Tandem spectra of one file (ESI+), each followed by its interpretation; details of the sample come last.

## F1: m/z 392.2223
# Strong, over 30%
392.2220 [C25H30NO3+ precursor]
# Medium, 5 to 30%
240.1747 [C17H22N+]
# Weak, up to 5%
120.0444 [C7H6NO+],284.1281 [C17H18NO3+],274.1072,145.1012 [C11H13+],241.1778,113.0596 [C6H9O2+],121.1012 [C9H13+],134.0964 [C9H12N+]
Which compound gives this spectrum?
Best ion formula, uncertain: C25H30NO3+. Elutes at 5.1 min.

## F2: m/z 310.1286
# Strong, over 30%
233.0808 [C13H13O4+],275.0912 [C15H15O5+]
# Medium, 5 to 30%
201.0909 [C13H13O2+],215.0702 [C13H11O3+],163.0753 [C10H11O2+],247.0963 [C14H15O4+],123.0804 [C8H11O+],234.0841,187.0751 [C12H11O2+],293.1018 [C15H17O6+]
Which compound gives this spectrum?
Ion C15H20NO6+, likely [M+NH4]+ of C15H16O6; structure open. Elutes at 5.1 min.

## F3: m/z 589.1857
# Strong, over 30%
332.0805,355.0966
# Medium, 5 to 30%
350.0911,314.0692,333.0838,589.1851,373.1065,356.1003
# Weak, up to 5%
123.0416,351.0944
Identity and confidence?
No annotation. Elutes at 5.3 min.

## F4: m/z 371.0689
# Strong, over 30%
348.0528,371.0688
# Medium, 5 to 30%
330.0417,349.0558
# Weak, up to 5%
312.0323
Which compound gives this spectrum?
No annotation. Elutes at 5.3 min.

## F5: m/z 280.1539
# Strong, over 30%
220.1332 [C13H18NO2+],280.1543 [C15H22NO4+ precursor],262.1437 [C15H20NO3+]
# Medium, 5 to 30%
112.0392 [C5H6NO2+],221.1170 [C13H17O3+],244.1334 [C15H18NO2+],252.1593 [C14H22NO3+],234.1488 [C14H20NO2+],221.1365,154.0499 [C7H8NO3+]
What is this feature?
The ion is C15H22NO4+. Elutes at 5.5 min.

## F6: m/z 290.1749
# Strong, over 30%
159.1168 [C12H15+],187.1117 [C13H15O+],145.1011 [C11H13+],161.1325 [C12H17+]
# Medium, 5 to 30%
140.0705 [C7H10NO2+],130.0498 [C5H8NO3+],159.0805 [C11H11O+],131.0855 [C10H11+],133.1011 [C10H13+],169.0859 [C9H13O3+]
What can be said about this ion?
The ion is C17H24NO3+. Elutes at 5.6 min.

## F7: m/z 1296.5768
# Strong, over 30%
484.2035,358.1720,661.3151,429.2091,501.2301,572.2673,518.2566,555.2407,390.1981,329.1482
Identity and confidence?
Unassigned. Elutes at 6.0 min.

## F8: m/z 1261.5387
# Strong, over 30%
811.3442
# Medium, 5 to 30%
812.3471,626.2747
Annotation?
No confident match or formula. Elutes at 6.1 min.

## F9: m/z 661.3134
# Strong, over 30%
358.1722,484.2034 [C20H30N5O9+],329.1453,429.2089,272.1241,501.2294 [C20H33N6O9+],128.0706 [C6H10NO2+],144.0655 [C6H10NO3+],390.1979,138.0549 [C7H8NO2+]
What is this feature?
Ion C26H45N8O12+, likely [M+H]+ of C26H44N8O12; structure open. Likely class: Carboxylic acids and derivatives. Elutes at 6.1 min.

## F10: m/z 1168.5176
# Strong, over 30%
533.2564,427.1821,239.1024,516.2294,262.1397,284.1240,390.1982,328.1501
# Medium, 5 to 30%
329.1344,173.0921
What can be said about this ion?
Unknown. Elutes at 6.1 min.

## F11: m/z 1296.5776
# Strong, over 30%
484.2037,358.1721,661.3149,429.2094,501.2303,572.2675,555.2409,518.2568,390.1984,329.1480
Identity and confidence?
No annotation. Elutes at 6.2 min.

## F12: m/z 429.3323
# Strong, over 30%
116.0706 [C5H10NO2+],162.0761 [C6H12NO4+],268.2635 [C17H34NO+],144.0655 [C6H10NO3+]
# Medium, 5 to 30%
429.3323 [C23H45N2O5+ precursor],251.2370 [C17H31O+],411.3215 [C23H43N2O4+],233.2265 [C17H29+]
# Weak, up to 5%
286.2744,123.0803
What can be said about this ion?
Ion C23H45N2O5+, likely [M+H]+ of C23H44N2O5; structure open. Elutes at 6.6 min.

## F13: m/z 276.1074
# Strong, over 30%
138.0549 [C7H8NO2+]
# Medium, 5 to 30%
168.0655 [C8H10NO3+],144.0655 [C6H10NO3+],126.0549 [C6H8NO2+],186.0760 [C8H12NO4+]
# Weak, up to 5%
139.0582,276.1080 [C11H18NO7+ precursor]
Which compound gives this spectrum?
The ion is C11H18NO7+. Elutes at 6.8 min.

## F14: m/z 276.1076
# Strong, over 30%
138.0549 [C7H8NO2+]
# Medium, 5 to 30%
168.0655 [C8H10NO3+],144.0655 [C6H10NO3+],126.0549 [C6H8NO2+],186.0760 [C8H12NO4+]
# Weak, up to 5%
139.0582,276.1077 [C11H18NO7+ precursor]
Identity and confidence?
The ion is C11H18NO7+. Elutes at 6.9 min.

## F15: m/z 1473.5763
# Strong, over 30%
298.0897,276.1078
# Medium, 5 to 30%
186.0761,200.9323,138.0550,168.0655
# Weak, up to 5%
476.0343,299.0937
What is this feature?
No annotation. Elutes at 6.9 min.

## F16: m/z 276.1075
# Strong, over 30%
138.0549 [C7H8NO2+]
# Medium, 5 to 30%
168.0654 [C8H10NO3+],144.0654 [C6H10NO3+],126.0549 [C6H8NO2+],186.0760 [C8H12NO4+]
# Weak, up to 5%
139.0581,276.1077 [C11H18NO7+ precursor]
What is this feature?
The ion is C11H18NO7+. Elutes at 7.0 min.

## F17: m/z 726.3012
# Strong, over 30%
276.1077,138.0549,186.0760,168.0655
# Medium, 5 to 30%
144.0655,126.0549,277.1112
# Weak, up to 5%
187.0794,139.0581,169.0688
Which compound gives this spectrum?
Unknown. Elutes at 7.0 min.

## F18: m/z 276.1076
# Strong, over 30%
138.0549 [C7H8NO2+]
# Medium, 5 to 30%
168.0655 [C8H10NO3+],144.0655 [C6H10NO3+],126.0549 [C6H8NO2+],186.0760 [C8H12NO4+]
# Weak, up to 5%
139.0581,276.1077 [C11H18NO7+ precursor]
Best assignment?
The ion is C11H18NO7+. Elutes at 7.1 min.

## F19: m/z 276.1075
# Strong, over 30%
138.0549 [C7H8NO2+]
# Medium, 5 to 30%
168.0655 [C8H10NO3+],144.0655 [C6H10NO3+],126.0549 [C6H8NO2+],186.0760 [C8H12NO4+]
# Weak, up to 5%
139.0582,276.1077 [C11H18NO7+ precursor]
Which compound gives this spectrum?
The ion is C11H18NO7+. Likely class: Organooxygen compounds. Elutes at 7.2 min.

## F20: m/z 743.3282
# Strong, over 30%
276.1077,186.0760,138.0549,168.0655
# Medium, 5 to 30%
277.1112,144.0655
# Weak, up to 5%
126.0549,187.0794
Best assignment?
No confident match or formula. Elutes at 7.2 min.

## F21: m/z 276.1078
# Strong, over 30%
138.0549 [C7H8NO2+]
# Medium, 5 to 30%
168.0655 [C8H10NO3+],144.0655 [C6H10NO3+],126.0549 [C6H8NO2+],186.0760 [C8H12NO4+]
# Weak, up to 5%
139.0581,276.1078 [C11H18NO7+ precursor],235.1691
What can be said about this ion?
The ion is C11H18NO7+. Elutes at 7.4 min.

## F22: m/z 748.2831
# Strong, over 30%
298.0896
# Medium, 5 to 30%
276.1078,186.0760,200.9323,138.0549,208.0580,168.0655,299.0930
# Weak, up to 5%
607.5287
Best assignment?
Unassigned. Elutes at 7.4 min.

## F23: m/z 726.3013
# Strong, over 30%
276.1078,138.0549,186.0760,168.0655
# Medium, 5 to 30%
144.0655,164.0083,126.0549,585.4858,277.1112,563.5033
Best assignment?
Unassigned. Elutes at 7.4 min.

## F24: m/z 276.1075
# Strong, over 30%
138.0549 [C7H8NO2+]
# Medium, 5 to 30%
168.0655 [C8H10NO3+],144.0655 [C6H10NO3+],126.0549 [C6H8NO2+],186.0760 [C8H12NO4+]
# Weak, up to 5%
139.0582,276.1077 [C11H18NO7+ precursor],109.0284
Best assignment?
The ion is C11H18NO7+. Likely class: Organooxygen compounds. Elutes at 7.4 min.

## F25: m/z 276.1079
# Strong, over 30%
138.0549 [C7H8NO2+]
# Medium, 5 to 30%
168.0655 [C8H10NO3+],144.0655 [C6H10NO3+],126.0549 [C6H8NO2+],186.0760 [C8H12NO4+]
# Weak, up to 5%
139.0582,276.1078 [C11H18NO7+ precursor]
Best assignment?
The ion is C11H18NO7+. Likely class: Organooxygen compounds. Elutes at 7.5 min.

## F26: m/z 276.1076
# Strong, over 30%
138.0549 [C7H8NO2+]
# Medium, 5 to 30%
168.0655 [C8H10NO3+],144.0655 [C6H10NO3+],126.0549 [C6H8NO2+],186.0761 [C8H12NO4+]
# Weak, up to 5%
139.0582,276.1078 [C11H18NO7+ precursor]
What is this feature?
The ion is C11H18NO7+. Elutes at 7.6 min.

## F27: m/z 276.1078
# Strong, over 30%
138.0549 [C7H8NO2+]
# Medium, 5 to 30%
168.0656 [C8H10NO3+],144.0655 [C6H10NO3+],126.0550 [C6H8NO2+],186.0761 [C8H12NO4+]
# Weak, up to 5%
139.0582,276.1079 [C11H18NO7+ precursor]
What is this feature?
The ion is C11H18NO7+. Elutes at 7.7 min.

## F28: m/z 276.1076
# Strong, over 30%
138.0549 [C7H8NO2+]
# Medium, 5 to 30%
168.0655 [C8H10NO3+],144.0655 [C6H10NO3+],126.0550 [C6H8NO2+],186.0760 [C8H12NO4+]
# Weak, up to 5%
139.0583,276.1080 [C11H18NO7+ precursor]
What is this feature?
The ion is C11H18NO7+. Elutes at 7.8 min.

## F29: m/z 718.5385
# Strong, over 30%
577.5190 [C37H69O4+]
# Medium, 5 to 30%
578.5226,563.5035 [C36H67O4+],109.1013 [C8H13+],265.2527 [C18H33O+]
# Weak, up to 5%
564.5079,123.1171 [C9H15+],123.0801,121.1012,135.1168
Which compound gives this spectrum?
Lipid: PE 34:1 (C39H76NO8P, [M+H]+). Only the total of carbons and double bonds is known. Elutes at 7.8 min.

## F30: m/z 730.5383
# Strong, over 30%
589.5190 [C38H69O4+]
# Medium, 5 to 30%
590.5224,200.9324,251.2370 [C17H31O+],121.1011 [C9H13+],265.2527 [C18H33O+]
# Weak, up to 5%
135.1168 [C10H15+],109.1012 [C8H13+],111.1169,149.1323
Annotation?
PE 35:2, C40H76NO8P, [M+H]+; phosphatidylethanolamine by its class-specific fragments. Elutes at 7.8 min.

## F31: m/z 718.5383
# Strong, over 30%
577.5192 [C37H69O4+]
# Medium, 5 to 30%
578.5223,563.5037 [C36H67O4+],109.1012 [C8H13+],564.5081
# Weak, up to 5%
265.2524 [C18H33O+],123.1168,576.5063,135.1168,237.2213
Annotation?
Lipid: PE 34:1 (C39H76NO8P, [M+H]+). Elutes at 7.9 min.

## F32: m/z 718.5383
# Strong, over 30%
577.5192 [C37H69O4+]
# Medium, 5 to 30%
578.5226,563.5032 [C36H67O4+],109.1012 [C8H13+],123.1168 [C9H15+]
# Weak, up to 5%
265.2526 [C18H33O+],237.2212,564.5072,121.1012,135.1167
What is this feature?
Lipid: PE 34:1 (C39H76NO8P, [M+H]+). Elutes at 8.0 min.

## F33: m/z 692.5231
# Strong, over 30%
551.5031 [C35H67O4+]
# Medium, 5 to 30%
552.5067,550.4914,109.1014 [C8H13+],123.1168 [C9H15+]
# Weak, up to 5%
111.1169 [C8H15+],137.1325,123.0805,225.2219,211.2060
What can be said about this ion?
Fragments are those of a phosphatidylethanolamine. Mass fits PE 32:0, C37H74NO8P, as [M+H]+. Elutes at 8.0 min.

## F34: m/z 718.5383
# Strong, over 30%
577.5192 [C37H69O4+]
# Medium, 5 to 30%
578.5224,563.5038 [C36H67O4+],109.1012 [C8H13+]
# Weak, up to 5%
123.1168,564.5074,265.2527,135.1169,121.1011,111.1167
Annotation?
Fragments are those of a phosphatidylethanolamine. Mass fits PE 34:1, C39H76NO8P, as [M+H]+. Elutes at 8.1 min.

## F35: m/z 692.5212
# Strong, over 30%
551.5030 [C35H67O4+]
# Medium, 5 to 30%
552.5069,550.4911,109.1012 [C8H13+]
# Weak, up to 5%
111.1169 [C8H15+],123.1169 [C9H15+],211.2056,137.1326,225.2213
Which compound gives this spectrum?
phosphatidylethanolamine; PE 32:0; C37H74NO8P; [M+H]+. Elutes at 8.1 min.

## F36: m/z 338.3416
# Strong, over 30%
338.3419 [C22H44NO+ precursor],303.3047 [C22H39+],321.3155 [C22H41O+],135.1169 [C10H15+],109.1012 [C8H13+],111.1169 [C8H15+],209.0783,123.1168 [C9H15+],121.1013 [C9H13+]
# Medium, 5 to 30%
114.0914 [C6H12NO+]
What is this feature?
[M+H]+ of C22H43NO. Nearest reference: FA 22:1 amide; the fit is partial. Elutes at 8.3 min.

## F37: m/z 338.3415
# Strong, over 30%
338.3417 [C22H44NO+ precursor],303.3049 [C22H39+],321.3153 [C22H41O+],135.1168 [C10H15+],109.1013 [C8H13+],209.0785,121.1012 [C9H13+],111.1169 [C8H15+]
# Medium, 5 to 30%
149.1326 [C11H17+],123.1168 [C9H15+]
What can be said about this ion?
Level 3: C22H43NO | [M+H]+ | FA 22:1 amide or isomer. Elutes at 8.4 min.

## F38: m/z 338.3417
# Strong, over 30%
338.3417 [C22H44NO+ precursor],303.3046 [C22H39+],321.3156 [C22H41O+],109.1013 [C8H13+],135.1169 [C10H15+],111.1168 [C8H15+],149.1325 [C11H17+],121.1013 [C9H13+]
# Medium, 5 to 30%
209.0784,128.1069 [C7H14NO+]
Which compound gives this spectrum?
Level 3: C22H43NO | [M+H]+ | FA 22:1 amide or isomer. Elutes at 8.5 min.

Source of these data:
Organism: Streptomyces sp.
Instrument: Q Exactive
Time: 14 days
Method: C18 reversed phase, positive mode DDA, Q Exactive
Extract: methanol
Medium: ISP-2 agar
Material: culture extract
Data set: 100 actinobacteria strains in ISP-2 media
